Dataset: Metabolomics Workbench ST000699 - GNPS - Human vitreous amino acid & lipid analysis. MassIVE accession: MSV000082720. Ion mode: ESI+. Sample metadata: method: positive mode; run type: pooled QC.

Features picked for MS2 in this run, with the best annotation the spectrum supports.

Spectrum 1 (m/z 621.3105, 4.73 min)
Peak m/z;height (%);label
215.1429;4;C15H19O+
223.0516;12;C11H12O3P+
241.0616;2;
243.1736;2;
271.2053;9;C19H27O+
279.1143;13;
297.1244;2;
335.1767;13;
397.0597;4;C17H19O7P2+
433.1527;5;C19H31O7P2+
453.1219;20;C21H27O7P2+
509.1837;56;C25H35O7P2+
565.2463;36;C29H43O7P2+ loss of C4H8
621.3071;100;C33H51O7P2+ precursor
Call: C33H51O7P2+; most likely C33H50O7P2 as [M+H]+. No structure assigned. Likely class: Benzene and substituted derivatives.
Ranked candidates for C33H50O7P2 [M+H]+: 0.30 CC(C)(C)c1ccc(OP2OCC3(CO2)COP(=O)(Oc2ccc(C(C)(C)C)cc2C(C)(C)C)OC3)c(C(C)(C)C)c1; 0.04 CC(C)(C)c1ccc(OP2(=O)OCC3(CO2)COP(=O)(c2ccc(C(C)(C)C)cc2C(C)(C)C)OC3)c(C(C)(C)C)c1 (in silico); 0.66 none of these

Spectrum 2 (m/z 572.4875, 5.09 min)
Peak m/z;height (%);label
127.1104;2;
155.1425;6;C10H19O+
327.2451;4;
355.2850;28;C21H39O4+
383.3138;100;C23H43O4+
411.3445;37;C25H47O4+
414.2688;3;
452.3490;3;
467.3766;3;
555.3312;2;
572.4867;65;C33H66NO6+ precursor
Call: Lipid: TG 30:0 (C33H62O6, [M+NH4]+).

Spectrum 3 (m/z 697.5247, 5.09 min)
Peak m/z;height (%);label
146.9812;1;
474.4667;1;
514.4587;26;
638.4508;42;C34H66NNaO6P+ loss of C3H9N
695.2908;1;
697.5225;100;C37H75N2NaO6P+ precursor
Call: Lipid SM 32:1;O2 (C37H75N2O6P, [M+Na]+); chains and positions are not fixed.

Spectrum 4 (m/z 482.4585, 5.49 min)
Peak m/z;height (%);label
89.0599;3;
133.0875;3;
236.2418;6;
252.2692;4;C17H34N+
264.2676;100;C18H34N+
282.2793;16;C18H36NO+
283.1665;3;
431.3900;2;
434.4358;7;C29H56NO+ loss of CH4O2
441.2830;6;
446.4262;6;
464.4496;73;C30H58NO2+ loss of H2O
465.3974;6;
482.4619;28;C30H60NO3+ precursor
Call: Lipid: Cer 18:1;O2/12:0 (C30H59NO3, [M+H]+). Double-bond positions are not determined.

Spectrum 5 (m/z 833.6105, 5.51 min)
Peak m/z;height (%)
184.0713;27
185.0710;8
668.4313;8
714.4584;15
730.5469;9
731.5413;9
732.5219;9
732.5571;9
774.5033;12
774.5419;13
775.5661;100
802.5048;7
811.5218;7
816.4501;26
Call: Unknown.

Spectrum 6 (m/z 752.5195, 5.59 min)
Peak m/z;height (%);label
146.9825;2;C2H5NaO4P+
184.0738;1;
547.4702;3;
569.4535;12;
693.4454;15;C37H67NaO8P+ loss of C3H9N
750.1346;1;
752.5206;100;C40H76NNaO8P+ precursor
Call: C40H76NNaO8P+; most likely C40H76NO8P as [M+Na]+. No structure assigned. Likely class: Glycerophospholipids.

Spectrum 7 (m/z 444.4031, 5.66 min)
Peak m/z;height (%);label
57.0739;3;
71.0882;7;
95.0860;3;
121.0992;11;
139.1126;28;C9H15O+
185.1165;100;C10H17O3+
203.1278;14;C10H19O4+
269.2098;6;
297.2441;10;
315.2543;18;C18H35O4+
427.3788;82;C26H51O4+ loss of NH3
427.4027;9;
430.4299;3;
444.4039;22;C26H54NO4+ precursor
Call: C26H54NO4+; most likely C26H50O4 as [M+NH4]+. No structure assigned. Likely class: Fatty Acyls.
Ranked candidates for C26H50O4 [M+NH4]+: 0.30 Dioctyl sebacate, CCCCCCCCOC(=O)CCCCCCCCC(=O)OCCCCCCCC; 0.09 bis (2ethylhexyl) sebacate, CCCCC(CC)COC(=O)CCCCCCCCC(=O)OCC(CC)CCCC; 0.07 bis(6-methylheptyl) decanedioate, CC(C)CCCCCOC(=O)CCCCCCCCC(=O)OCCCCCC(C)C; 0.54 none of these

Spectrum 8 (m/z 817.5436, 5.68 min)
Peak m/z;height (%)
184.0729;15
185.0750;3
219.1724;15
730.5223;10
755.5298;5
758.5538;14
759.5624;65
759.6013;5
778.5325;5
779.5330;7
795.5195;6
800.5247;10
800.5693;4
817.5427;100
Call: Unassigned.

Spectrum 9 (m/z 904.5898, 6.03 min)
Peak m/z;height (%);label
341.3040;5;C21H41O3+
627.5347;100;C41H71O4+
844.5128;3;
887.5604;17;C47H84O13P+ loss of NH3
Call: Level 3: PI 38:4 | C47H83O13P | [M+NH4]+.

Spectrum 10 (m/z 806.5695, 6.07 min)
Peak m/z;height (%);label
86.0979;1;
125.0001;3;C2H6O4P+
184.0731;27;C5H15NO4P+
184.8499;1;
184.8649;1;
184.9623;2;
185.0685;1;
185.1682;1;
478.3282;1;
496.3392;2;
550.3289;1;
623.5023;1;
803.9786;7;
806.5657;100;C46H81NO8P+ precursor
Call: PC 38:6, C46H80NO8P, [M+H]+; phosphatidylcholine by its class-specific fragments.

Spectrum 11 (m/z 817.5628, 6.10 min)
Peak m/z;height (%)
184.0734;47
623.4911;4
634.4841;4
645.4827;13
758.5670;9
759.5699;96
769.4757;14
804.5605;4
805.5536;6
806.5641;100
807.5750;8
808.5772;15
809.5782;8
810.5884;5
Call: Not annotated.

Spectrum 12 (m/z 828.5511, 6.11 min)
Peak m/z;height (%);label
146.9831;1;
184.0745;1;
623.5023;1;
645.4834;16;
769.4759;18;C43H71NaO8P+ loss of C3H9N
770.5660;1;
806.5651;1;
825.9017;1;
828.5508;100;C46H80NNaO8P+ precursor
Call: C46H80NNaO8P+; most likely C46H80NO8P as [M+Na]+. No structure assigned.

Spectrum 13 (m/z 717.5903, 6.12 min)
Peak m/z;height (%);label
86.0977;3;
124.9999;5;C2H6O4P+
184.0731;87;C5H15NO4P+
699.5785;10;C40H80N2O5P+ loss of H2O
715.2831;6;
717.5871;100;C40H82N2O6P+ precursor
Call: Lipid: SM 35:1;O2 (C40H81N2O6P, [M+H]+). Only the total of carbons and double bonds is known.

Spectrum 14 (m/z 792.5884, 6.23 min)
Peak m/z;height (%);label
184.0731;45;C5H15NO4P+
185.0748;1;
758.5677;38;
759.5696;23;
782.5670;1;
783.5750;2;
784.5704;2;
785.5891;1;
790.0353;1;
792.5894;100;C46H83NO7P+ precursor
Call: [M+H]+ of PC O-38:6, C46H82NO7P (rule-based lipid annotation).

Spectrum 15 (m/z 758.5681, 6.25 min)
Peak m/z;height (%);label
86.0982;2;
125.0001;5;C2H6O4P+
184.0733;38;C5H15NO4P+
184.8505;2;
184.8638;2;
184.9615;4;
185.0683;4;
185.1683;3;
478.3280;1;
496.3395;5;C24H51NO7P+
502.3284;2;C26H49NO6P+
575.5023;2;C37H67O4+
756.1353;12;
758.5655;100;C42H81NO8P+ precursor
Call: Level 3: PC 34:2 | C42H80NO8P | [M+H]+.

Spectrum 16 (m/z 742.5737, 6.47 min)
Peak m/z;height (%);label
184.0737;37;C5H15NO4P+
480.3458;2;
502.3283;3;C26H49NO6P+
601.5182;59;C39H69O4+
740.1816;3;
742.5686;100;C42H81NO7P+ precursor
Call: Level 3: PC O-34:3 | C42H80NO7P | [M+H]+.

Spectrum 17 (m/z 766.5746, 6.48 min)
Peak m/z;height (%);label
86.0982;1;
125.0005;2;C2H6O4P+
184.0737;33;C5H15NO4P+
339.2899;2;C21H39O3+
480.3434;2;C24H51NO6P+
526.3292;5;C28H49NO6P+
580.5380;1;
581.5389;3;
625.5183;19;
764.1121;4;
766.5706;100;C44H81NO7P+ precursor
Call: ether phosphatidylcholine; PC O-36:5; C44H80NO7P; [M+H]+.

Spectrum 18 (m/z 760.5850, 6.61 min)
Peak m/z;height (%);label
86.0978;2;
124.9999;5;C2H6O4P+
184.0729;36;C5H15NO4P+
184.8505;2;
184.8631;2;
184.9603;2;
185.0676;4;
185.1677;3;
478.3270;2;C24H49NO6P+
496.3386;5;C24H51NO7P+
504.3437;2;C26H51NO6P+
577.5163;2;C37H69O4+
758.1429;14;
760.5788;100;C42H83NO8P+ precursor
Call: Lipid: PC 34:1 (C42H82NO8P, [M+H]+).

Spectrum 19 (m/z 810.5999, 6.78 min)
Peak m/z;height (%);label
86.0981;2;
125.0004;4;C2H6O4P+
184.0736;35;C5H15NO4P+
184.8504;2;
184.8654;2;
184.9624;3;
185.0695;3;
185.1692;2;
506.3598;1;
524.3711;4;C26H55NO7P+
526.3287;2;C28H49NO6P+
627.5330;1;
807.9975;11;
810.5977;100;C46H85NO8P+ precursor
Call: PC 38:4, C46H84NO8P, [M+H]+; phosphatidylcholine by its class-specific fragments. Sum composition; the individual chains are not resolved.

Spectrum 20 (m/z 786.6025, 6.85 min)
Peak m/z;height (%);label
86.0980;1;
125.0002;3;C2H6O4P+
184.0732;27;C5H15NO4P+
184.8507;2;
184.8645;1;
184.9621;3;
185.0685;2;
185.1687;2;
502.3289;1;C26H49NO6P+
506.3596;1;
524.3712;3;C26H55NO7P+
603.5332;1;C39H71O4+
784.0761;9;
786.5974;100;C44H85NO8P+ precursor
Call: Level 3: PC 36:2 | C44H84NO8P | [M+H]+.

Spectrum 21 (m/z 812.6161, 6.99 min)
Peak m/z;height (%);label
86.0976;1;C5H12N+
124.9997;2;C2H6O4P+
184.0729;23;C5H15NO4P+
184.8500;1;
184.8641;1;
184.9619;2;
185.0685;2;
185.1682;1;
506.3601;1;
524.3712;3;C26H55NO7P+
528.3427;1;C28H51NO6P+
629.5493;1;C41H73O4+
810.0078;8;
812.6145;100;C46H87NO8P+ precursor
Call: PC 38:3, C46H86NO8P, [M+H]+; phosphatidylcholine by its class-specific fragments.

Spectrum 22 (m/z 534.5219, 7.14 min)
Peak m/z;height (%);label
252.2675;9;C17H34N+
264.2678;94;C18H34N+
270.2790;2;
282.2781;13;C18H36NO+
504.5153;4;
516.5128;10;C35H66NO+ loss of H2O
534.5240;100;C35H68NO2+ precursor
Call: Ion formula C35H68NO2+; adduct and structure open.

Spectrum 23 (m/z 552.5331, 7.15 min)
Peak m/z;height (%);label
252.2680;19;C17H34N+
264.2678;100;C18H34N+
270.2781;4;C17H36NO+
282.2786;29;C18H36NO+
504.5129;9;C34H66NO+ loss of CH4O2
516.5136;27;C35H66NO+ loss of 2 H2O
532.8134;2;
534.5225;94;C35H68NO2+ loss of H2O
552.5332;23;C35H70NO3+ precursor
Call: ceramide; Cer 18:1;O2/17:0; C35H69NO3; [M+H]+.

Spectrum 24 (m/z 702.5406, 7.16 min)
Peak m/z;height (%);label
264.2692;2;C18H34N+
266.2823;1;
279.2664;2;
311.2574;3;C19H35O3+
313.2735;8;C19H37O3+
339.2885;41;C21H39O3+
364.2607;17;
390.2747;4;C20H41NO4P+
392.2921;2;C20H43NO4P+
462.2976;2;C23H45NO6P+
561.5219;13;C37H69O3+
684.5443;1;
700.2803;1;
702.5435;100;C39H77NO7P+ precursor
Call: C39H77NO7P+; most likely C39H76NO7P as [M+H]+. No structure assigned. Likely class: Glycerophospholipids.

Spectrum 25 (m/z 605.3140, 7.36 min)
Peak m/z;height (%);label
213.1635;3;C16H21+
215.1431;7;C15H19O+
223.0521;14;
241.0624;4;
243.1742;4;C17H23O+
271.2064;19;C19H27O+
279.1149;41;
297.1256;8;
335.1775;36;C19H28O3P+
343.0859;6;
361.0969;4;
493.1898;7;
549.2527;10;
605.3130;100;C33H51O6P2+ precursor
Call: Formula C33H50O6P2, ion [M+H]+. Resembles Bis (2,4-di-tert-butylphenyl) pentaerythritol diphosphite (CC(C)(C)c1ccc(OP2OCC3(CO2)COP(Oc2ccc(C(C)(C)C)cc2C(C)(C)C)OC3)c(C(C)(C)C)c1) but not peak for peak; possibly an isomer.

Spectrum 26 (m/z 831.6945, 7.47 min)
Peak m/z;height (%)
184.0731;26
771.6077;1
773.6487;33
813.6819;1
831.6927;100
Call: Unassigned.

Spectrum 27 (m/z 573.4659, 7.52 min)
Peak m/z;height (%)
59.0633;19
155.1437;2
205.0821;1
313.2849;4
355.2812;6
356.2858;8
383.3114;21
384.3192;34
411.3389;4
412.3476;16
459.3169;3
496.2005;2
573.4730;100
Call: Unassigned.

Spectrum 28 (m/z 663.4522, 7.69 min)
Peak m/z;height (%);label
327.0772;1;
383.1411;3;C22H24O4P+
439.2015;9;C26H32O4P+
495.2643;40;C30H40O4P+
551.3260;39;C34H48O4P+
607.3889;45;C38H56O4P+ loss of C4H8
663.4521;100;C42H64O4P+ precursor
Call: C42H63O4P, seen as [M+H]+. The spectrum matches Tris(2,4-di-tert-butylphenyl)phosphate, CC(C)(C)c1ccc(OP(=O)(Oc2ccc(C(C)(C)C)cc2C(C)(C)C)Oc2ccc(C(C)(C)C)cc2C(C)(C)C)c(C(C)(C)C)c1 (MSI level 2). (Organic phosphoric acids and derivatives)

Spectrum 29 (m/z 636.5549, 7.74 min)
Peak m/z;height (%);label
263.2367;2;
337.2741;33;C21H37O3+
339.2896;37;C21H39O3+
601.5187;100;C39H69O4+ loss of H2O + NH3
619.5291;16;C39H71O5+ loss of NH3
636.5555;30;C39H74NO5+ precursor
Call: Level 3: DG 18:1_18:2 | C39H70O5 | [M+NH4]+.

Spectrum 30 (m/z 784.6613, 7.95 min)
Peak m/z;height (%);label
184.0730;3;
236.2377;5;C16H30N+
264.2677;17;C18H34N+
574.5908;3;
586.5930;12;C40H76NO+
588.6124;3;
604.5998;48;C40H78NO2+
622.6142;6;C40H80NO3+
643.6005;2;
766.6527;100;C46H88NO7+ loss of H2O
784.6614;49;C46H90NO8+ precursor
Call: C46H90NO8+; most likely C46H89NO8 as [M+H]+. No structure assigned. Likely class: Sphingolipids.

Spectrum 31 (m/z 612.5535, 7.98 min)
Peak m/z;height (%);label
313.2741;68;C19H37O3+
339.2899;67;C21H39O3+
577.5187;100;C37H69O4+ loss of H2O + NH3
595.5303;9;C37H71O5+ loss of NH3
612.5580;28;C37H74NO5+ precursor
Call: DG 16:0_18:1, C37H70O5, [M+NH4]+; diacylglycerol by its class-specific fragments.

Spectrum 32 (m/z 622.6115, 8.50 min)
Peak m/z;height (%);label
236.2365;8;C16H30N+
250.2531;3;
252.2684;4;
264.2687;40;C18H34N+
282.2793;6;C18H36NO+
574.5915;3;
586.5912;12;C40H76NO+ loss of 2 H2O
604.6022;100;C40H78NO2+ loss of H2O
622.6138;23;C40H80NO3+ precursor
Call: Fragments are those of a ceramide. Mass fits Cer 18:1;O2/22:0, C40H79NO3, as [M+H]+.

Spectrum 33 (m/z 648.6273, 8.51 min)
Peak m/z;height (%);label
252.2680;3;
264.2685;39;C18H34N+
282.2783;7;C18H36NO+
600.6068;3;
612.6064;11;C42H78NO+ loss of 2 H2O
630.6172;100;C42H80NO2+ loss of H2O
648.6272;24;C42H82NO3+ precursor
Call: ceramide; Cer 18:1;O2/24:1; C42H81NO3; [M+H]+.
